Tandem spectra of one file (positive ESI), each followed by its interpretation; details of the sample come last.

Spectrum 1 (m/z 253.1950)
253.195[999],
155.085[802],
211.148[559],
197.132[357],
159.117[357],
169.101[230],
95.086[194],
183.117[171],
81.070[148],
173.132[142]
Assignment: Ion formula C19H25+; adduct and structure open. Eluted at 284 s.
Assigned peaks: 81.070 C6H9+; 95.086 C7H11+; 155.085 C12H11+ (C7H14 lost); 169.101 C13H13+ (C6H12 lost); 183.117 C14H15+ (C5H10 lost); 197.132 C15H17+ (C4H8 lost); 211.148 C16H19+ (C3H6 lost); 253.195 C19H25+ (precursor)

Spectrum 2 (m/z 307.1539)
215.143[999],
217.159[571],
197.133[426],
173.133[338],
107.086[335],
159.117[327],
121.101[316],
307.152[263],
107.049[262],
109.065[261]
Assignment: Likely formula C17H22O5 ([M+H]+, ion C17H23O5+). Eluted at 267 s.
Assigned peaks: 107.049 C7H7O+; 107.086 C8H11+; 109.065 C7H9O+; 197.133 C15H17+; 215.143 C15H19O+ (C2H4O4 lost); 217.159 C15H21O+ (C2H2O4 lost); 307.152 C17H23O5+ (precursor)
Candidates for C17H22O5 [M+H]+, with the chance of each: Tenulin, CC1CC2OC(=O)C3(C)C2C(OC3(C)O)C2(C)C(=O)C=CC12: 0.24; CC1CCC23C4C(=O)OC2(C1)OC1OC(=O)C4C1(C)C3(C)C: 0.08; CC12C(=O)OC3CC4C(=O)CCCC4C4(CCC1(O)OC4)C32: 0.05; other: 0.63

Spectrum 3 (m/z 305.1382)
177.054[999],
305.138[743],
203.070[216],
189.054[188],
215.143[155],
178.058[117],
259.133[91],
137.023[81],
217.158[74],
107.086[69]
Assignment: Likely formula C17H20O5 ([M+H]+, ion C17H21O5+). Eluted at 270 s.
Assigned peaks: 107.086 C8H11+; 137.023 C7H5O3+; 177.054 C10H9O3+; 189.054 C11H9O3+; 203.070 C12H11O3+; 215.143 C15H19O+ (C2H2O4 lost); 217.158 C15H21O+ (C2O4 lost); 259.133 C16H19O3+ (CH2O2 lost); 305.138 C17H21O5+ (precursor)
Candidates for C17H20O5 [M+H]+, with the chance of each: CC1(C(=O)O)CCCC2(C)c3ccc(O)c(O)c3C(=O)CC12 (in silico): 0.09; CC1(C(=O)O)CCCC2(C)c3cc(O)c(O)cc3C(=O)CC12 (in silico): 0.03; other: 0.88

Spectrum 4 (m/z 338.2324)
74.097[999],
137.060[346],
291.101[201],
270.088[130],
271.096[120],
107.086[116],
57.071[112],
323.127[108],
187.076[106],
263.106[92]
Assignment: Ion formula C19H32NO4+; adduct and structure open. Eluted at 297 s.
Assigned peaks: 57.071 C4H9+; 107.086 C8H11+; 137.060 C8H9O2+

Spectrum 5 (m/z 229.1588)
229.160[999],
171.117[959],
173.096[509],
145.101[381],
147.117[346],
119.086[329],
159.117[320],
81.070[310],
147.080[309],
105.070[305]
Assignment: Ion formula C16H21O+; adduct and structure open. Eluted at 295 s.
Assigned peaks: 81.070 C6H9+; 105.070 C8H9+; 119.086 C9H11+; 173.096 C12H13O+ (C4H8 lost); 229.160 C16H21O+ (precursor)

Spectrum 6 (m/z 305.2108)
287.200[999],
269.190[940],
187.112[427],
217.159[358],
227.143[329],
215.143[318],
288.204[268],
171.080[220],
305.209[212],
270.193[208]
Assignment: Likely formula C19H28O3 ([M+H]+, ion C19H29O3+). Eluted at 280 s.
Assigned peaks: 187.112 C13H15O+; 215.143 C15H19O+ (C4H10O2 lost); 217.159 C15H21O+ (C4H8O2 lost); 227.143 C16H19O+ (C3H10O2 lost); 269.190 C19H25O+ (2 H2O lost); 287.200 C19H27O2+ (H2O lost); 305.209 C19H29O3+ (precursor)

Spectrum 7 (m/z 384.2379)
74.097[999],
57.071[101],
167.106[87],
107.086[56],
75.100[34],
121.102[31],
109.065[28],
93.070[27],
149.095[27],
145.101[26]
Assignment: Ion formula C20H34NO6+; adduct and structure open. Eluted at 296 s.
Assigned peaks: 57.071 C4H9+; 107.086 C8H11+; 167.106 C10H15O2+

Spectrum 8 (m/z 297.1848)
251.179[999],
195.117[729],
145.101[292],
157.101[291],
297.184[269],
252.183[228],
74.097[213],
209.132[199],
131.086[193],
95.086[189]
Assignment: Ion formula C20H25O2+; adduct and structure open. Eluted at 290 s.
Assigned peaks: 95.086 C7H11+; 195.117 C15H15+; 209.132 C16H17+ (C4H8O2 lost); 251.179 C19H23+ (CH2O2 lost); 297.184 C20H25O2+ (precursor)

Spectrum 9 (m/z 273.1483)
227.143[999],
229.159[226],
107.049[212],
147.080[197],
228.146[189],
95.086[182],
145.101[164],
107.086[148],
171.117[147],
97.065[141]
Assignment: Ion formula C17H21O3+; adduct and structure open. Eluted at 268 s.
Assigned peaks: 95.086 C7H11+; 97.065 C6H9O+; 107.049 C7H7O+; 107.086 C8H11+; 227.143 C16H19O+ (CH2O2 lost); 229.159 C16H21O+ (CO2 lost)

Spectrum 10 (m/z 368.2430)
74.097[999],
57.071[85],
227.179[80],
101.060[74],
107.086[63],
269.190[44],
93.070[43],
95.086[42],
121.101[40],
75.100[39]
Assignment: Ion formula C20H34NO5+; adduct and structure open. Eluted at 290 s.
Assigned peaks: 57.071 C4H9+; 93.070 C7H9+; 95.086 C7H11+; 101.060 C5H9O2+; 107.086 C8H11+; 227.179 C17H23+; 269.190 C19H25O+ (CH9NO4 lost)

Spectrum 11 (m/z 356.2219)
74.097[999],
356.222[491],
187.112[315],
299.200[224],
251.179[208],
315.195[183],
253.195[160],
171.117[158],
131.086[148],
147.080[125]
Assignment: Best ion formula, uncertain: C22H30NO3+. Eluted at 293 s.
Assigned peaks: 74.097 C4H12N+; 187.112 C13H15O+; 251.179 C19H23+; 253.195 C19H25+; 299.200 C20H27O2+ (C2H3NO lost); 356.222 C22H30NO3+ (precursor)

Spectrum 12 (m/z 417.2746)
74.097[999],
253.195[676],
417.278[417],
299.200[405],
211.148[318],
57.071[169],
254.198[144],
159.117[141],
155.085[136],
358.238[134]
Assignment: Ion formula C24H37N2O4+; adduct and structure open. This ion alone may not settle the call. Eluted at 270 s.
Assigned peaks: 57.071 C4H9+; 74.097 C4H12N+; 155.085 C12H11+; 211.148 C16H19+; 253.195 C19H25+; 299.200 C20H27O2+; 358.238 C22H32NO3+ (C2H5NO lost); 417.278 C24H37N2O4+ (precursor)

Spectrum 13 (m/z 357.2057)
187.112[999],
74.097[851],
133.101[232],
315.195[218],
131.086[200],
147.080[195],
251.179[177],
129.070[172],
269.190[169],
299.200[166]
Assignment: Ion formula C22H29O4+; adduct and structure open. Likely class: Prenol lipids. Eluted at 288 s.
Assigned peaks: 129.070 C10H9+; 187.112 C13H15O+; 251.179 C19H23+; 269.190 C19H25O+ (C3H4O3 lost)

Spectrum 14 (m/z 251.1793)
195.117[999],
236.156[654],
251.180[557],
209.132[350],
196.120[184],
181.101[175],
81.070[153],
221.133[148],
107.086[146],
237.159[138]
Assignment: Ion formula C19H23+; adduct and structure open. Eluted at 287 s.
Assigned peaks: 81.070 C6H9+; 107.086 C8H11+; 181.101 C14H13+ (C5H10 lost); 195.117 C15H15+ (C4H8 lost); 209.132 C16H17+ (C3H6 lost); 221.133 C17H17+ (C2H6 lost); 236.156 C18H20+•; 251.180 C19H23+ (precursor)

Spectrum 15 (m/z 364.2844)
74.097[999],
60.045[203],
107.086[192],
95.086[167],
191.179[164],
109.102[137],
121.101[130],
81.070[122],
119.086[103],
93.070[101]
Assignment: Ion formula C22H38NO3+; adduct and structure open. Eluted at 282 s.
Assigned peaks: 60.045 C2H6NO+; 74.097 C4H12N+; 81.070 C6H9+; 93.070 C7H9+; 95.086 C7H11+; 107.086 C8H11+; 109.102 C8H13+; 119.086 C9H11+; 191.179 C14H23+

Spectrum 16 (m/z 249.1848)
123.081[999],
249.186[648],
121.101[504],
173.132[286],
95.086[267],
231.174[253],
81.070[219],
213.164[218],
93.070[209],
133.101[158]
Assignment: Ion formula C16H25O2+; adduct and structure open. Eluted at 281 s.
Assigned peaks: 81.070 C6H9+; 93.070 C7H9+; 95.086 C7H11+; 123.081 C8H11O+; 213.164 C16H21+ (2 H2O lost); 231.174 C16H23O+ (H2O lost); 249.186 C16H25O2+ (precursor)

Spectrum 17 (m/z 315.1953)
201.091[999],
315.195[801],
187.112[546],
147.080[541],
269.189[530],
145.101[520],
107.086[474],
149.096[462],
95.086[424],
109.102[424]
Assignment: Ion formula C20H27O3+; adduct and structure open. Eluted at 283 s.
Assigned peaks: 95.086 C7H11+; 107.086 C8H11+; 109.102 C8H13+; 149.096 C10H13O+; 187.112 C13H15O+; 201.091 C13H13O2+; 315.195 C20H27O3+ (precursor)

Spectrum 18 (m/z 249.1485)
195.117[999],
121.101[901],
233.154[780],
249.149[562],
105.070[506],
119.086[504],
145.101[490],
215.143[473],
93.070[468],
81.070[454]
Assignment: Ion formula C15H21O3+; adduct and structure open. Eluted at 270 s.
Assigned peaks: 81.070 C6H9+; 93.070 C7H9+; 105.070 C8H9+; 119.086 C9H11+; 195.117 C15H15+ (3 H2O lost); 249.149 C15H21O3+ (precursor)

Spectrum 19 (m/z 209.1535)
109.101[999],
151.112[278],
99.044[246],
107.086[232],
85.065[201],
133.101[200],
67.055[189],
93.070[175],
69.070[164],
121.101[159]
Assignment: Ion formula C13H21O2+; adduct and structure open. Eluted at 264 s.
Assigned peaks: 67.055 C5H7+; 69.070 C5H9+; 85.065 C5H9O+; 93.070 C7H9+; 99.044 C5H7O2+; 107.086 C8H11+; 109.101 C8H13+; 151.112 C10H15O+ (C3H6O lost)

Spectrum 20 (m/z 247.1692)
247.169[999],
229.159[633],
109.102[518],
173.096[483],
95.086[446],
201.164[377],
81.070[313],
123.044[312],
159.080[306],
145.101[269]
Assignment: Ion formula C16H23O2+; adduct and structure open. Possibly formed in the source. Eluted at 293 s.
Assigned peaks: 81.070 C6H9+; 95.086 C7H11+; 109.102 C8H13+; 123.044 C7H7O2+; 159.080 C11H11O+ (C5H12O lost); 173.096 C12H13O+ (C4H10O lost); 201.164 C15H21+ (CH2O2 lost); 229.159 C16H21O+ (H2O lost); 247.169 C16H23O2+ (precursor)

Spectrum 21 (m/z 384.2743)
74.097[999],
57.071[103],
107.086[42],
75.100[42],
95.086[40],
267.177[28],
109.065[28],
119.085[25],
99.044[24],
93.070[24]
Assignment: Ion formula C21H38NO5+; adduct and structure open. Eluted at 284 s.
Assigned peaks: 57.071 C4H9+; 74.097 C4H12N+; 107.086 C8H11+

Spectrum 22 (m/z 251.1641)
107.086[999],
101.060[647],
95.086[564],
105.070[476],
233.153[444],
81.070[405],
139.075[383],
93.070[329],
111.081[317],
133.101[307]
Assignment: Ion formula C15H23O3+; adduct and structure open. Eluted at 275 s.
Assigned peaks: 81.070 C6H9+; 93.070 C7H9+; 95.086 C7H11+; 101.060 C5H9O2+; 105.070 C8H9+; 107.086 C8H11+; 111.081 C7H11O+; 139.075 C8H11O2+; 233.153 C15H21O2+ (H2O lost)

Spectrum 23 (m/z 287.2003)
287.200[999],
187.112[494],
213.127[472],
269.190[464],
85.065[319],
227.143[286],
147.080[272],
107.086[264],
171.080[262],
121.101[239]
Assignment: Ion formula C19H27O2+; adduct and structure open. Eluted at 280 s.
Assigned peaks: 85.065 C5H9O+; 107.086 C8H11+; 171.080 C12H11O+; 187.112 C13H15O+; 213.127 C15H17O+ (C4H10O lost); 227.143 C16H19O+ (C3H8O lost); 269.190 C19H25O+ (H2O lost); 287.200 C19H27O2+ (precursor)

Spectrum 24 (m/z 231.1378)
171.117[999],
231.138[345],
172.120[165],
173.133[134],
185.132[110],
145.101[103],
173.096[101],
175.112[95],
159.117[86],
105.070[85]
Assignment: Ion formula C15H19O2+; adduct and structure open. Eluted at 273 s.
Assigned peaks: 105.070 C8H9+; 173.096 C12H13O+ (C3H6O lost); 175.112 C12H15O+ (C3H4O lost); 185.132 C14H17+ (CH2O2 lost); 231.138 C15H19O2+ (precursor)

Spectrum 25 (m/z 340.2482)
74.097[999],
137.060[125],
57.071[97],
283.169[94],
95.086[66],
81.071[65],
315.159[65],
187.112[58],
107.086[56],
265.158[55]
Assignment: Ion formula C19H34NO4+; adduct and structure open. Eluted at 294 s.
Assigned peaks: 57.071 C4H9+; 81.071 C6H9+; 95.086 C7H11+; 107.086 C8H11+; 137.060 C8H9O2+; 187.112 C13H15O+

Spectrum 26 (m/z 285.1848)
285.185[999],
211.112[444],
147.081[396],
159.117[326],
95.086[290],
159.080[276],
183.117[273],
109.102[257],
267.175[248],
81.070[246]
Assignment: Ion formula C19H25O2+; adduct and structure open. Eluted at 295 s.
Assigned peaks: 81.070 C6H9+; 95.086 C7H11+; 109.102 C8H13+; 159.080 C11H11O+; 183.117 C14H15+; 211.112 C15H15O+ (C4H10O lost); 267.175 C19H23O+ (H2O lost); 285.185 C19H25O2+ (precursor)

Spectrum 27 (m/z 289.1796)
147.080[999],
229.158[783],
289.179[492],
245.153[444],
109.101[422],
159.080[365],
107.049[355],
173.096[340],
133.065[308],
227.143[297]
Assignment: Ion formula C18H25O3+; adduct and structure open. Eluted at 266 s.
Assigned peaks: 107.049 C7H7O+; 109.101 C8H13+; 133.065 C9H9O+; 159.080 C11H11O+; 173.096 C12H13O+; 227.143 C16H19O+ (C2H6O2 lost); 229.158 C16H21O+ (C2H4O2 lost); 245.153 C16H21O2+ (C2H4O lost); 289.179 C18H25O3+ (precursor)

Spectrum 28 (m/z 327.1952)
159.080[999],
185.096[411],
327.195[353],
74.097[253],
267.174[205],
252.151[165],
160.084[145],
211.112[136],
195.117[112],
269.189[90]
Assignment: Ion formula C21H27O3+; adduct and structure open. Eluted at 267 s.
Assigned peaks: 159.080 C11H11O+; 185.096 C13H13O+; 195.117 C15H15+; 211.112 C15H15O+; 252.151 C18H20O+•; 267.174 C19H23O+ (C2H4O2 lost); 327.195 C21H27O3+ (precursor)
Candidates for C21H26O3 [M+H]+, with the chance of each: COC(=O)C1(C)CCCC2(C)c3ccc(C=CC=O)cc3CCC12: 0.07; C=C(C)c1ccc2c(c1)C(=O)CC1C(C)(C(=O)OC)CCCC21C (in silico): 0.06; other: 0.87

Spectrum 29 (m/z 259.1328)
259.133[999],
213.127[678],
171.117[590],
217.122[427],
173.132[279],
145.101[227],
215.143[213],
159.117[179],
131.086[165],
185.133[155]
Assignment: Ion formula C16H19O3+; adduct and structure open. Eluted at 274 s.
Assigned peaks: 185.133 C14H17+ (C2H2O3 lost); 213.127 C15H17O+ (CH2O2 lost); 215.143 C15H19O+ (CO2 lost); 217.122 C14H17O2+ (C2H2O lost); 259.133 C16H19O3+ (precursor)

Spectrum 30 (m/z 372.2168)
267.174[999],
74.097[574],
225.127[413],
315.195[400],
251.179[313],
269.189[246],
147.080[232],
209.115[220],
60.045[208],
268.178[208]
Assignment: Ion formula C22H30NO4+; adduct and structure open. Eluted at 268 s.
Assigned peaks: 60.045 C2H6NO+; 74.097 C4H12N+; 225.127 C16H17O+; 251.179 C19H23+; 267.174 C19H23O+; 315.195 C20H27O3+ (C2H3NO lost)

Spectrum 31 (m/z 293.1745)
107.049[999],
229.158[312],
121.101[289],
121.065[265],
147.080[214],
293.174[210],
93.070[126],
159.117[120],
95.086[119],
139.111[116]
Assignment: Likely formula C17H24O4 ([M+H]+, ion C17H25O4+). Eluted at 264 s.
Assigned peaks: 93.070 C7H9+; 95.086 C7H11+; 107.049 C7H7O+; 121.065 C8H9O+; 139.111 C9H15O+; 229.158 C16H21O+ (CH2O2 + H2O lost); 293.174 C17H25O4+ (precursor)
Candidates for C17H24O4 [M+H]+, with the chance of each: CC1(C(=O)O)CCCC2(C)C1CCC1=CC(=O)CCC12O: 0.33; Aquilarabietic acid K, CC1(C(=O)O)CCCC2(C)C3CCC(=O)CC3C(=O)CC12: 0.03; other: 0.64

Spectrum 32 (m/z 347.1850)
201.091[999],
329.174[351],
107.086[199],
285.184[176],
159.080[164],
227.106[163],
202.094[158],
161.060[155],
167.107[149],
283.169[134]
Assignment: Ion formula C20H27O5+; adduct and structure open. Likely class: Prenol lipids. Eluted at 287 s.
Assigned peaks: 107.086 C8H11+; 159.080 C11H11O+; 161.060 C10H9O2+; 167.107 C10H15O2+; 201.091 C13H13O2+; 227.106 C15H15O2+; 283.169 C19H23O2+ (CH2O2 + H2O lost); 285.184 C19H25O2+ (CH2O3 lost); 329.174 C20H25O4+ (H2O lost)

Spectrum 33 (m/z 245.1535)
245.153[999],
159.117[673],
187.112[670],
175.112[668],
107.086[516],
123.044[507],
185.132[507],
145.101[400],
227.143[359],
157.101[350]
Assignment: Ion formula C16H21O2+; adduct and structure open. Eluted at 267 s.
Assigned peaks: 107.086 C8H11+; 123.044 C7H7O2+; 175.112 C12H15O+ (C4H6O lost); 185.132 C14H17+ (C2H4O2 lost); 187.112 C13H15O+ (C3H6O lost); 227.143 C16H19O+ (H2O lost); 245.153 C16H21O2+ (precursor)

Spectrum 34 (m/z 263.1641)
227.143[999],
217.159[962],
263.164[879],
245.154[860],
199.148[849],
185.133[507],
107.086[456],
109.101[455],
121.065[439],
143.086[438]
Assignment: Ion formula C16H23O3+; adduct and structure open. Eluted at 277 s.
Assigned peaks: 107.086 C8H11+; 109.101 C8H13+; 121.065 C8H9O+; 143.086 C11H11+; 185.133 C14H17+ (C2H6O3 lost); 199.148 C15H19+ (CH2O2 + H2O lost); 217.159 C15H21O+ (CH2O2 lost); 227.143 C16H19O+ (2 H2O lost); 245.154 C16H21O2+ (H2O lost); 263.164 C16H23O3+ (precursor)

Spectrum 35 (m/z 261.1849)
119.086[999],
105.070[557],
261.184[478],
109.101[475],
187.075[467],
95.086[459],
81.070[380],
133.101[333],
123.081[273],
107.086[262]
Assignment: Ion formula C17H25O2+; adduct and structure open. Eluted at 295 s.
Assigned peaks: 81.070 C6H9+; 95.086 C7H11+; 105.070 C8H9+; 107.086 C8H11+; 109.101 C8H13+; 119.086 C9H11+; 123.081 C8H11O+; 261.184 C17H25O2+ (precursor)

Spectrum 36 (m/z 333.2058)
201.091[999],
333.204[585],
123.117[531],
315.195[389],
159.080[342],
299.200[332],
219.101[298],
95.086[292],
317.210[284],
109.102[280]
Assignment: No confident match or formula. Eluted at 286 s.

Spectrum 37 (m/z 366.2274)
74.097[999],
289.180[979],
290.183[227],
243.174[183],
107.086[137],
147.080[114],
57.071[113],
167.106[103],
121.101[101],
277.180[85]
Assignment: Ion formula C20H32NO5+; adduct and structure open. Eluted at 299 s.
Assigned peaks: 57.071 C4H9+; 107.086 C8H11+; 167.106 C10H15O2+; 243.174 C17H23O+; 277.180 C17H25O3+ (C3H7NO2 lost); 289.180 C18H25O3+ (C2H7NO2 lost)

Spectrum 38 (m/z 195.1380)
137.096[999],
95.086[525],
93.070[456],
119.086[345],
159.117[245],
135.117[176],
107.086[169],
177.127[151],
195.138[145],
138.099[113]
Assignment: Ion formula C12H19O2+; adduct and structure open. Eluted at 297 s.
Assigned peaks: 93.070 C7H9+; 95.086 C7H11+; 107.086 C8H11+ (C4H8O2 lost); 119.086 C9H11+ (C3H8O2 lost); 137.096 C9H13O+ (C3H6O lost); 177.127 C12H17O+ (H2O lost); 195.138 C12H19O2+ (precursor)

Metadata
Source given for the study: environmental samples
Acquired on: Q Exactive HF
Preparation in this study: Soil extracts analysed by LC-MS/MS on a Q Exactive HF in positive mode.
Study design: Non-targeted LC-MS/MS profiling of the soil metabolome from a forest, sampled. The runs are soil samples with blanks and pooled QC; no treatment groups are defined.
Method: positive mode LC-MS/MS, Q Exactive HF
Material: forest soil
Setting: forest
Project: Tuebingen Forest Soil Meta-Metabolome
